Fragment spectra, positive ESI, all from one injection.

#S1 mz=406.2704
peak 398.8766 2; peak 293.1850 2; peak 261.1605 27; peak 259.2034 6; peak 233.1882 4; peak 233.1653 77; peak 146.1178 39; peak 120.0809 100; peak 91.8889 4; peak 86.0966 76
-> Ion C22H36N3O4+, likely [M+H]+ of C22H35N3O4; structure open. Confidence 0.99. Eluted at 6.4 min.
Annotated peaks: m/z 261.1605 C15H21N2O2+; m/z 233.1653 C14H21N2O+; m/z 146.1178 C7H16NO2+; m/z 120.0809 C8H10N+; m/z 86.0966 C5H12N+

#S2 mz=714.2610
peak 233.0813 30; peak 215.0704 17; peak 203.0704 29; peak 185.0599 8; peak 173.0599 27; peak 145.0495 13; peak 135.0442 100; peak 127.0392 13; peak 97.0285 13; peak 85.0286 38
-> Ion C32H44NO17+, likely [M+NH4]+ of C32H40O17; structure open. Confidence 0.99. Eluted at 6.8 min.
Annotated peaks: m/z 233.0813 C13H13O4+; m/z 215.0704 C13H11O3+; m/z 203.0704 C12H11O3+; m/z 185.0599 C12H9O2+; m/z 173.0599 C11H9O2+; m/z 145.0495 C6H9O4+; m/z 135.0442 C8H7O2+; m/z 127.0392 C6H7O3+; m/z 97.0285 C5H5O2+; m/z 85.0286 C4H5O2+
Possible structures for C32H40O17 [M+NH4]+ (probability): Sesamolinol 4'-O-b-glucosyl (1->6)-O-b-glucoside, COc1cc(OC2OCC3C(c4ccc5c(c4)OCO5)OCC23)ccc1OC1OC(COC2OC(CO)C(O)C(O)C2O)C(O)C(O)C1O 18%; something else 82%

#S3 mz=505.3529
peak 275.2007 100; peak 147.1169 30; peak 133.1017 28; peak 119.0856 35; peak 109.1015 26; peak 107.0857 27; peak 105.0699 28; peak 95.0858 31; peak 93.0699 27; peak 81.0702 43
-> Composition C30H49O6+; not identified further. Confidence 0.99. Eluted at 7.8 min.
Annotated peaks: m/z 275.2007 C18H27O2+; m/z 147.1169 C11H15+; m/z 133.1017 C10H13+; m/z 119.0856 C9H11+; m/z 109.1015 C8H13+; m/z 107.0857 C8H11+; m/z 105.0699 C8H9+; m/z 95.0858 C7H11+; m/z 93.0699 C7H9+; m/z 81.0702 C6H9+

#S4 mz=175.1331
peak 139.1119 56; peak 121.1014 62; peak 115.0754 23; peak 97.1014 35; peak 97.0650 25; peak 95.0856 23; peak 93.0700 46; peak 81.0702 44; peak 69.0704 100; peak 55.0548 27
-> Ion C9H19O3+, likely [M+H]+ of C9H18O3; structure open. Confidence 0.97. Eluted at 5.9 min.
Annotated peaks: m/z 139.1119 C9H15O+ (2 H2O lost); m/z 121.1014 C9H13+ (3 H2O lost); m/z 115.0754 C6H11O2+ (C3H8O lost); m/z 97.1014 C7H13+ (C2H6O3 lost); m/z 97.0650 C6H9O+ (C3H10O2 lost); m/z 95.0856 C7H11+ (C2H8O3 lost); m/z 93.0700 C7H9+ (C2H10O3 lost); m/z 81.0702 C6H9+ (C3H10O3 lost); m/z 69.0704 C5H9+; m/z 55.0548 C4H7+
Possible structures for C9H18O3 [M+H]+ (probability): 9-Hydroxynonanoic acid, O=C(O)CCCCCCCCO 11%; Nonanoic acid, 3-hydroxy-, (S)-, CCCCCCC(O)CC(=O)O 4%; something else 85%

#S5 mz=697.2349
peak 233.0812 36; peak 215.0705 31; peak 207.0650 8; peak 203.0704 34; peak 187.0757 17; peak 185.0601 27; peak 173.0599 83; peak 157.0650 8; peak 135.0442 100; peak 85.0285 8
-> Composition C32H41O17+; not identified further. Confidence 0.98. Eluted at 6.8 min.
Annotated peaks: m/z 233.0812 C13H13O4+; m/z 215.0705 C13H11O3+; m/z 207.0650 C11H11O4+; m/z 203.0704 C12H11O3+; m/z 187.0757 C12H11O2+; m/z 185.0601 C12H9O2+; m/z 173.0599 C11H9O2+; m/z 157.0650 C11H9O+; m/z 135.0442 C8H7O2+; m/z 85.0285 C4H5O2+

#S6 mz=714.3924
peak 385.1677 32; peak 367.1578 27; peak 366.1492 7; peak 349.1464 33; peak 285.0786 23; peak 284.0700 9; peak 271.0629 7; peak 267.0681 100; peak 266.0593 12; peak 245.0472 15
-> Unassigned. Eluted at 8.2 min.

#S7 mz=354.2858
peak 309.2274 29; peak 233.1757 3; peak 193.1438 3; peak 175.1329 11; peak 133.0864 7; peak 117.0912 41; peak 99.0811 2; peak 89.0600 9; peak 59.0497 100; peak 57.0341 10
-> Ion C17H40NO6+, likely [M+NH4]+ of C17H36O6; structure open. Class: Organooxygen compounds. Confidence 0.96. Eluted at 5.8 min.
Annotated peaks: m/z 309.2274 C15H33O6+ (C2H7N lost); m/z 175.1329 C9H19O3+; m/z 133.0864 C6H13O3+; m/z 117.0912 C6H13O2+; m/z 89.0600 C4H9O2+; m/z 59.0497 C3H7O+; m/z 57.0341 C3H5O+
Possible structures for C17H36O6 [M+NH4]+ (probability): CCOCC(C)OCC(C)OCC(C)OCC(C)OCC(C)O 46%; CCOC(C)COC(C)COC(C)COC(C)COC(C)CO 29%; something else 25%

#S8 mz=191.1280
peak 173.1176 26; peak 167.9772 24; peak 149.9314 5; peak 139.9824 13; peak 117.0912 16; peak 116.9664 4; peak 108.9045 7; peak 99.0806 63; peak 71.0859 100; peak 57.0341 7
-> Ion C9H19O4+, likely [M+H]+ of C9H18O4; structure open. Confidence 0.97. Eluted at 5.9 min.
Annotated peaks: m/z 173.1176 C9H17O3+ (H2O lost); m/z 117.0912 C6H13O2+ (C3H6O2 lost); m/z 99.0806 C6H11O+ (C3H8O3 lost); m/z 71.0859 C5H11+; m/z 57.0341 C3H5O+
Possible structures for C9H18O4 [M+H]+ (probability): [(2R)-2,3-dihydroxypropyl] hexanoate, CCCCCC(=O)OCC(O)CO 49%; something else 51%

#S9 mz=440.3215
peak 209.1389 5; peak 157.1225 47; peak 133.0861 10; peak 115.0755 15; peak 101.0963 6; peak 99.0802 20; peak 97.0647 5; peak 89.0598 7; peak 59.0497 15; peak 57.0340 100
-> Ion C21H46NO8+, likely [M+NH4]+ of C21H42O8; structure open. Confidence 0.95. Eluted at 8.1 min.
Annotated peaks: m/z 209.1389 C9H21O5+; m/z 157.1225 C9H17O2+; m/z 133.0861 C6H13O3+; m/z 115.0755 C6H11O2+; m/z 101.0963 C6H13O+; m/z 99.0802 C6H11O+; m/z 97.0647 C6H9O+; m/z 89.0598 C4H9O2+; m/z 59.0497 C3H7O+; m/z 57.0340 C3H5O+
Possible structures for C21H42O8 [M+NH4]+ (probability): C=CCOCC(C)OCC(C)OCC(C)OCC(C)OCCOCCOCCO (in silico) 18%; C=C(C)OCC(C)OCC(C)OCC(C)OCC(C)OCCOCCOCCO (in silico) 3%; something else 79%

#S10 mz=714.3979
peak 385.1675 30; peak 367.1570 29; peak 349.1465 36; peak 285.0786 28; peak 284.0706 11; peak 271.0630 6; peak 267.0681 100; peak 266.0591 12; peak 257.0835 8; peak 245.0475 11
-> Not annotated. Eluted at 8.1 min.

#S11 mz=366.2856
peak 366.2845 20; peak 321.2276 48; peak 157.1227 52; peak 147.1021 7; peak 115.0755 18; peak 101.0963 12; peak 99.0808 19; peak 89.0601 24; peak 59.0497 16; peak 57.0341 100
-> Composition C18H40NO6+; not identified further. Confidence 0.94. Eluted at 7.0 min.
Annotated peaks: m/z 366.2845 C18H40NO6+ precursor; m/z 321.2276 C16H33O6+ (C2H7N lost); m/z 157.1227 C9H17O2+; m/z 147.1021 C7H15O3+; m/z 115.0755 C6H11O2+; m/z 101.0963 C6H13O+; m/z 99.0808 C6H11O+; m/z 89.0601 C4H9O2+; m/z 59.0497 C3H7O+; m/z 57.0341 C3H5O+

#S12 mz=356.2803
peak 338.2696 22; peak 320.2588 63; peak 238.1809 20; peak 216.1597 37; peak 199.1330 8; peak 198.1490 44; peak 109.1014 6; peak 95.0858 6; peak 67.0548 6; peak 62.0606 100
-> Ion C20H38NO4+, likely [M+H]+ of C20H37NO4; structure open. Confidence 0.90. Eluted at 7.2 min.
Annotated peaks: m/z 338.2696 C20H36NO3+ (H2O lost); m/z 320.2588 C20H34NO2+ (2 H2O lost); m/z 238.1809 C14H24NO2+; m/z 216.1597 C11H22NO3+; m/z 199.1330 C11H19O3+; m/z 198.1490 C11H20NO2+; m/z 109.1014 C8H13+; m/z 95.0858 C7H11+; m/z 67.0548 C5H7+; m/z 62.0606 C2H8NO+

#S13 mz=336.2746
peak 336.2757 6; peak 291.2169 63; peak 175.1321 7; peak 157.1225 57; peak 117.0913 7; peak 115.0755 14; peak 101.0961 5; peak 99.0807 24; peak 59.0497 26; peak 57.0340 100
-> Composition C17H38NO5+; not identified further. Class: Organooxygen compounds. Confidence 0.95. Eluted at 7.6 min.
Annotated peaks: m/z 336.2757 C17H38NO5+ precursor; m/z 291.2169 C15H31O5+ (C2H7N lost); m/z 175.1321 C9H19O3+; m/z 157.1225 C9H17O2+; m/z 117.0913 C6H13O2+; m/z 115.0755 C6H11O2+; m/z 101.0961 C6H13O+; m/z 99.0807 C6H11O+; m/z 59.0497 C3H7O+; m/z 57.0340 C3H5O+

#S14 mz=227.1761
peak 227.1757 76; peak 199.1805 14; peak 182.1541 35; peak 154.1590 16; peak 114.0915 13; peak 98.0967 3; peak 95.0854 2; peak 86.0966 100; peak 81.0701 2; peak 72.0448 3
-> Composition C12H23N2O2+; not identified further. Class: Carboxylic acids and derivatives. Confidence 1.00. Eluted at 6.2 min.
Annotated peaks: m/z 227.1757 C12H23N2O2+ precursor; m/z 199.1805 C11H23N2O+ (CO lost); m/z 182.1541 C11H20NO+ (CH3NO lost); m/z 154.1590 C10H20N+ (C2H3NO2 lost); m/z 114.0915 C6H12NO+; m/z 86.0966 C5H12N+

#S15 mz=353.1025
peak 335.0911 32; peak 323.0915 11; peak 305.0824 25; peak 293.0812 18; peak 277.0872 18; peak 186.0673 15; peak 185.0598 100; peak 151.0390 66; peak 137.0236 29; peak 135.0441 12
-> Composition C20H17O6+; not identified further. Confidence 1.00. Eluted at 6.9 min.
Annotated peaks: m/z 335.0911 C20H15O5+ (H2O lost); m/z 323.0915 C19H15O5+ (CH2O lost); m/z 293.0812 C18H13O4+ (C2H4O2 lost); m/z 277.0872 C18H13O3+ (C2H4O3 lost); m/z 186.0673 C12H10O2+•; m/z 185.0598 C12H9O2+; m/z 151.0390 C8H7O3+; m/z 137.0236 C7H5O3+; m/z 135.0441 C8H7O2+

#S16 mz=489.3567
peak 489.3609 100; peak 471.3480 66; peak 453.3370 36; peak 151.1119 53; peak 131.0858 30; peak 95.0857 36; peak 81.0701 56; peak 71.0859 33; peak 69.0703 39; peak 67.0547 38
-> Composition C30H49O5+; not identified further. Confidence 0.99. Eluted at 8.2 min.
Annotated peaks: m/z 489.3609 C30H49O5+ precursor; m/z 471.3480 C30H47O4+ (H2O lost); m/z 453.3370 C30H45O3+ (2 H2O lost); m/z 151.1119 C10H15O+; m/z 131.0858 C10H11+; m/z 95.0857 C7H11+; m/z 81.0701 C6H9+; m/z 71.0859 C5H11+; m/z 69.0703 C5H9+; m/z 67.0547 C5H7+

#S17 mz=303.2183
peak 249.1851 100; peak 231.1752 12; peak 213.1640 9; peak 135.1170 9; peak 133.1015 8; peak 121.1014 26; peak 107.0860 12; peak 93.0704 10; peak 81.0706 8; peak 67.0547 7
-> Ion C16H31O5+, likely [M+H]+ of C16H30O5; structure open. Confidence 0.98. Eluted at 8.3 min.
Annotated peaks: m/z 249.1851 C16H25O2+ (3 H2O lost); m/z 231.1752 C16H23O+ (H8O4 lost); m/z 213.1640 C16H21+ (H10O5 lost); m/z 135.1170 C10H15+; m/z 133.1015 C10H13+; m/z 121.1014 C9H13+; m/z 107.0860 C8H11+; m/z 93.0704 C7H9+; m/z 81.0706 C6H9+; m/z 67.0547 C5H7+

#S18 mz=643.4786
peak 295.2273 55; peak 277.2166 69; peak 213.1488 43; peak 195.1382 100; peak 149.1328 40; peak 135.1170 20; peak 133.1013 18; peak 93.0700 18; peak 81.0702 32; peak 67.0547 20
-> Composition C36H67O9+; not identified further. This ion alone may not settle the call. Confidence 0.92. Eluted at 8.2 min.
Annotated peaks: m/z 295.2273 C18H31O3+; m/z 277.2166 C18H29O2+; m/z 213.1488 C12H21O3+; m/z 195.1382 C12H19O2+; m/z 149.1328 C11H17+; m/z 135.1170 C10H15+; m/z 133.1013 C10H13+; m/z 93.0700 C7H9+; m/z 81.0702 C6H9+; m/z 67.0547 C5H7+

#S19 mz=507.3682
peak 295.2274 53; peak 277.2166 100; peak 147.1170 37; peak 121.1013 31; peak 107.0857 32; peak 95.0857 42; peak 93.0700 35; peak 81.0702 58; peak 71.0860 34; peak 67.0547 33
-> Composition C30H51O6+; not identified further. Confidence 0.98. Eluted at 8.2 min.
Annotated peaks: m/z 295.2274 C18H31O3+; m/z 277.2166 C18H29O2+; m/z 147.1170 C11H15+; m/z 121.1013 C9H13+; m/z 107.0857 C8H11+; m/z 95.0857 C7H11+; m/z 93.0700 C7H9+; m/z 81.0702 C6H9+; m/z 71.0860 C5H11+; m/z 67.0547 C5H7+

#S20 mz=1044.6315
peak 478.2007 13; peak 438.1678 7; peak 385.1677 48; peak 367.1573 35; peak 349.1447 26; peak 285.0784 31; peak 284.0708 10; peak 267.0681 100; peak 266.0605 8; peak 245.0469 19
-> Not annotated. Eluted at 8.2 min.

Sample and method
Mass spectrometer: Q Exactive
Sample metadata: method: reverse phase C18, positive ESI, Q Exactive; extract: methanol-water 1:1; material: Burger
Dataset: Burger ingredients common human diet
Tags: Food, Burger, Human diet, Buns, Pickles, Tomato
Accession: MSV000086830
